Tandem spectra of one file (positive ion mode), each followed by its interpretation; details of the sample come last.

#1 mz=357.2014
199.0962|100 (C10H15O4+)
144.1017|61 (C7H14NO2+)
286.1643|59 (C14H24NO5+ loss of C3H5NO)
83.0854|57 (C6H11+)
109.0646|53 (C7H9O+)
157.0493|50 (C7H9O4+)
357.2012|49 (C17H29N2O6+ (precursor))
140.0704|39 (C7H10NO2+)
268.1540|33 (C14H22NO4+ loss of C3H7NO2)
141.0655|31 (C6H9N2O2+)
186.0758|29 (C8H12NO4+)
257.1127|24 (C11H17N2O5+)
55.0545|23 (C4H7+)
87.0439|20 (C4H7O2+)
273.0640|19
123.1166|17 (C9H15+)
90.0549|17 (C3H8NO2+)
142.0862|15 (C7H12NO2+)
112.0755|14 (C6H10NO+)
158.0809|14 (C7H12NO3+)
127.0751|14 (C7H11O2+)
115.0864|13 (C5H11N2O+)
Assignment: Tentative composition C17H29N2O6+. Estimated probability 0.77. RT = 171 s

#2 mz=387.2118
97.1011|100 (C7H13+)
141.0908|62 (C8H13O2+)
351.1907|59 (C18H27N2O5+ loss of 2 H2O)
123.0803|42 (C8H11O+)
159.0762|39 (C6H11N2O3+)
113.0959|38 (C7H13O+)
282.1696|37 (C15H24NO4+)
387.2117|28 (C18H31N2O7+ (precursor))
69.0699|27 (C5H9+)
157.0605|25 (C6H9N2O3+)
165.1272|25 (C11H17O+)
55.0545|21 (C4H7+)
167.1428|21 (C11H19O+)
264.1590|20 (C15H22NO3+)
142.0858|20 (C7H12NO2+)
238.1433|19 (C13H20NO3+)
95.0854|18 (C7H11+)
116.0340|16 (C4H6NO3+)
140.0704|15 (C7H10NO2+)
88.0392|13 (C3H6NO2+)
106.0497|12 (C3H8NO3+)
369.2010|11 (C18H29N2O6+ loss of H2O)
Assignment: Formula C18H30N2O7 ([M+H]+), rings plus double bonds: 5. No structure assigned. RT = 173 s

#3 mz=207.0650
207.0650|100 (C11H11O4+ (precursor))
175.0387|18 (C10H7O3+ loss of CH4O)
192.0414|11 (C10H8O4+•)
147.0438|9 (C9H7O2+ loss of C2H4O2)
179.0700|8 (C10H11O3+ loss of CO)
177.0543|3 (C10H9O3+ loss of CH2O)
121.0646|3 (C8H9O+ loss of C3H2O3)
119.0490|3 (C8H7O+ loss of C3H4O3)
123.0803|3 (C8H11O+ loss of C3O3)
95.0854|3
121.1010|3
157.0281|3
149.0595|3 (C9H9O2+ loss of C2H2O2)
91.0541|2 (C7H7+)
149.0959|2
120.0806|2
131.0489|2 (C9H7O+ loss of C2H4O3)
167.1064|2
195.0648|2
165.0543|2 (C9H9O3+ loss of C2H2O)
193.0486|2 (C10H9O4+ loss of CH2)
151.0751|2 (C9H11O2+ loss of C2O2)
Assignment: Level 4: C11H11O4+. RT = 177 s

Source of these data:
Sample origin: Alternaria
Instrument: Q Exactive
Study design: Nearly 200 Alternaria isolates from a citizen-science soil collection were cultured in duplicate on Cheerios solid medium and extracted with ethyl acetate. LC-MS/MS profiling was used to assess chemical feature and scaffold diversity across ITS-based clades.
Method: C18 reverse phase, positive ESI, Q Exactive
Material: fungal culture extract
Extract: ethyl acetate
Time: 3 weeks
Project: Chemical and Genetic Fungal Diversity
Keywords: LCMS, ALTERNARIA
